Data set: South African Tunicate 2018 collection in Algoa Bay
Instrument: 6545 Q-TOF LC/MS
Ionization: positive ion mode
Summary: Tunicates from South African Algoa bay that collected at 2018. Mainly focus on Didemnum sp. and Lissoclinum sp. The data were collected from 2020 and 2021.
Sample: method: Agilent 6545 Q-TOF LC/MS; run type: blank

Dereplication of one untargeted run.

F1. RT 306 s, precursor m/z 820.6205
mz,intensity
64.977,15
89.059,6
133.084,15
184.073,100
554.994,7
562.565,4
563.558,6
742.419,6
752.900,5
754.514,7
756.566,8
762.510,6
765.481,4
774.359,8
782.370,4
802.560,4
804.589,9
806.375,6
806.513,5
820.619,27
Level 3: PC O-40:6 | C48H86NO7P | [M+H]+.
Peaks:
184.073 = C5H15NO4P+
756.566 = C46H79NO5P+ (loss of C2H8O2)
804.589 = C47H83NO7P+ (loss of CH4)
820.619 = C48H87NO7P+ (precursor)

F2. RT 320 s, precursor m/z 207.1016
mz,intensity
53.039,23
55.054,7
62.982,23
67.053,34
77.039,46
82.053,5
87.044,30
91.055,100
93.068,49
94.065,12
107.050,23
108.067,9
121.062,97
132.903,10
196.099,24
The ion is C12H15O3+.
Peaks:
53.039 = C4H5+
55.054 = C4H7+
67.053 = C5H7+
77.039 = C6H5+
87.044 = C4H7O2+
91.055 = C7H7+
107.050 = C7H7O+

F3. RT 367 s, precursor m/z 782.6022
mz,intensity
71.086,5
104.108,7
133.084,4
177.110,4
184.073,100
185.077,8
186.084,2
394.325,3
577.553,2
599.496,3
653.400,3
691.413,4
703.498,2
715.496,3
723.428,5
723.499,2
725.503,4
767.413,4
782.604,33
Formula only (level 4): ion C45H85NO7P+; adduct uncertain.
Peaks:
71.086 = C5H11+
104.108 = C5H14NO+
184.073 = C5H15NO4P+
782.604 = C45H85NO7P+ (precursor)

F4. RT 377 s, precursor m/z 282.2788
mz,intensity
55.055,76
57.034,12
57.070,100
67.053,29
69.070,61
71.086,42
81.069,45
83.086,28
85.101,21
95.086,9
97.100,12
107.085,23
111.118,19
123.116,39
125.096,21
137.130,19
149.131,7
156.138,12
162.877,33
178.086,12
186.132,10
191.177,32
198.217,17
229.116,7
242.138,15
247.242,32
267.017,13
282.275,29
The ion is C18H36NO+.
Peaks:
55.055 = C4H7+
57.034 = C3H5O+
57.070 = C4H9+
67.053 = C5H7+
69.070 = C5H9+
71.086 = C5H11+
81.069 = C6H9+
83.086 = C6H11+
85.101 = C6H13+
95.086 = C7H11+
107.085 = C8H11+
123.116 = C9H15+
125.096 = C8H13O+
156.138 = C9H18NO+
247.242 = C18H31+ (loss of H2O + NH3)

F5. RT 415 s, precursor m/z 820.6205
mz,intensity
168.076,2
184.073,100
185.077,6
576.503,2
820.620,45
ether phosphatidylcholine; PC O-40:6; C48H86NO7P; [M+H]+.
Peaks:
184.073 = C5H15NO4P+
820.620 = C48H87NO7P+ (precursor)

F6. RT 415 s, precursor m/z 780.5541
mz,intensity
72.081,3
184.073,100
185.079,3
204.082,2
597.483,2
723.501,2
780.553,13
Level 3: PC 36:5 | C44H78NO8P | [M+H]+.
Peaks:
184.073 = C5H15NO4P+
780.553 = C44H79NO8P+ (precursor)

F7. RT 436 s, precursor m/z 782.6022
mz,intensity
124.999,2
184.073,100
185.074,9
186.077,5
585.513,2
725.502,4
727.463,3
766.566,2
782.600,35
Ion formula probably C45H85NO7P+.
Peaks:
184.073 = C5H15NO4P+
782.600 = C45H85NO7P+ (precursor)

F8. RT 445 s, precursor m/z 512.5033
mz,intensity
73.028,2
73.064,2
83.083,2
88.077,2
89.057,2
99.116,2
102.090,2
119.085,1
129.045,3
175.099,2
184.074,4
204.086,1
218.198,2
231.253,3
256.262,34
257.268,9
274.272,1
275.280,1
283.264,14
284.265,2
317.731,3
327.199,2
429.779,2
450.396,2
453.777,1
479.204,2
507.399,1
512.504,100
The ion is C32H66NO3+.
Peaks:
73.028 = C3H5O2+
73.064 = C4H9O+
99.116 = C7H15+
256.262 = C16H34NO+
283.264 = C18H35O2+
512.504 = C32H66NO3+ (precursor)

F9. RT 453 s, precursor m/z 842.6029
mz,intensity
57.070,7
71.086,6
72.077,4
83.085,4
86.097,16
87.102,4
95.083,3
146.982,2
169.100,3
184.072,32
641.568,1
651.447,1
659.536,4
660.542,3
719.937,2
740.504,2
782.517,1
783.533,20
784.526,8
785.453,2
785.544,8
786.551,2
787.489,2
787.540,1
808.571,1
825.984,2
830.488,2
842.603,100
The ion is C48H86NNaO7P+.
Peaks:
57.070 = C4H9+
71.086 = C5H11+
83.085 = C6H11+
86.097 = C5H12N+
146.982 = C2H5NaO4P+
660.542 = C39H76NNaO3P+
783.533 = C45H77NaO7P+ (loss of C3H9N)
784.526 = C44H76NNaO7P+ (loss of C4H10)
785.544 = C45H79NaO7P+ (loss of C3H7N)
842.603 = C48H86NNaO7P+ (precursor)

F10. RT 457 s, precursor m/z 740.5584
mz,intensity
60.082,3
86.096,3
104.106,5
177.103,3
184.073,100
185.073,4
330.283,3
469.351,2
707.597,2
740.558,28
Lipid: PC O-34:4 (C42H78NO7P, [M+H]+). Only the total of carbons and double bonds is known.
Peaks:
104.106 = C5H14NO+
184.073 = C5H15NO4P+
740.558 = C42H79NO7P+ (precursor)

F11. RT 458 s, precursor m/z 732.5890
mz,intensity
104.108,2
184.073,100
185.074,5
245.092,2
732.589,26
Lipid: PC O-33:1 (C41H82NO7P, [M+H]+).
Peaks:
184.073 = C5H15NO4P+
732.589 = C41H83NO7P+ (precursor)

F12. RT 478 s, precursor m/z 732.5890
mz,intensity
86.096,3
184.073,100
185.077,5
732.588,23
[M+H]+ of PC O-33:1, C41H82NO7P (rule-based lipid annotation).
Peaks:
184.073 = C5H15NO4P+
732.588 = C41H83NO7P+ (precursor)

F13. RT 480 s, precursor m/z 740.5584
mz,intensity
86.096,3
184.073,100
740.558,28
[M+H]+ of PC O-34:4, C42H78NO7P (rule-based lipid annotation).
Peaks:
184.073 = C5H15NO4P+
740.558 = C42H79NO7P+ (precursor)

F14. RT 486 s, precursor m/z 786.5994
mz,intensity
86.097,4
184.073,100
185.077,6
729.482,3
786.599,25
PC 36:2, C44H84NO8P, [M+H]+; phosphatidylcholine by its class-specific fragments.
Peaks:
184.073 = C5H15NO4P+
786.599 = C44H85NO8P+ (precursor)

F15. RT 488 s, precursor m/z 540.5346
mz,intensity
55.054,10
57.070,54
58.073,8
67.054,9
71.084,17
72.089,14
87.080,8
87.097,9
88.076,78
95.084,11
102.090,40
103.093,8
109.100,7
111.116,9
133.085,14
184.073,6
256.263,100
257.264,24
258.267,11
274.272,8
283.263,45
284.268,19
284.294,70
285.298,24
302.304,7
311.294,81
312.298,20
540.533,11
The ion is C34H70NO3+.
Peaks:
55.054 = C4H7+
57.070 = C4H9+
67.054 = C5H7+
87.080 = C5H11O+
88.076 = C4H10NO+
102.090 = C5H12NO+
109.100 = C8H13+
256.263 = C16H34NO+
283.263 = C18H35O2+
284.294 = C18H38NO+
302.304 = C18H40NO2+
311.294 = C20H39O2+
540.533 = C34H70NO3+ (precursor)

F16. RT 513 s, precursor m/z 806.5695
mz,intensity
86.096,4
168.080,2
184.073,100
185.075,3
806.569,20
Level 3: PC 38:6 | C46H80NO8P | [M+H]+. Only the total of carbons and double bonds is known.
Peaks:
86.096 = C5H12N+
184.073 = C5H15NO4P+
806.569 = C46H81NO8P+ (precursor)

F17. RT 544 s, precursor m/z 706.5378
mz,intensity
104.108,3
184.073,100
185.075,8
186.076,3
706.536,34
Lipid: PC 30:0 (C38H76NO8P, [M+H]+). Only the total of carbons and double bonds is known.
Peaks:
184.073 = C5H15NO4P+
706.536 = C38H77NO8P+ (precursor)

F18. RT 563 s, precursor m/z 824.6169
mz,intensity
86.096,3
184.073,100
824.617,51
The ion is best explained as C47H87NO8P+.
Peaks:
184.073 = C5H15NO4P+
824.617 = C47H87NO8P+ (precursor)

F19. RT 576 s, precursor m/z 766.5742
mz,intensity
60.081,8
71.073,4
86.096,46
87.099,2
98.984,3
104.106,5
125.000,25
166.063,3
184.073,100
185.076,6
[M+H]+ of PC O-36:5, C44H80NO7P (rule-based lipid annotation). Sum composition; the individual chains are not resolved.
Peaks:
60.081 = C3H10N+
86.096 = C5H12N+
104.106 = C5H14NO+
125.000 = C2H6O4P+
184.073 = C5H15NO4P+

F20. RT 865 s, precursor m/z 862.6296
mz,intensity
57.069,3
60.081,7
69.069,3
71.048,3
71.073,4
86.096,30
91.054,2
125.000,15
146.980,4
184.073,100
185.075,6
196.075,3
C50H89NO8P+; most likely C50H88NO8P as [M+H]+. No structure assigned.
Peaks:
60.081 = C3H10N+
86.096 = C5H12N+
125.000 = C2H6O4P+
184.073 = C5H15NO4P+

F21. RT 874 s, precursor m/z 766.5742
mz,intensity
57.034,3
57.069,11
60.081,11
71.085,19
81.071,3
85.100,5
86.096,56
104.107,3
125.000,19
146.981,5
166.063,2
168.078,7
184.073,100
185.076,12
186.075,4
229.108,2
The ion is C44H81NO7P+.
Peaks:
57.069 = C4H9+
60.081 = C3H10N+
71.085 = C5H11+
85.100 = C6H13+
86.096 = C5H12N+
125.000 = C2H6O4P+
168.078 = C5H15NO3P+
184.073 = C5H15NO4P+
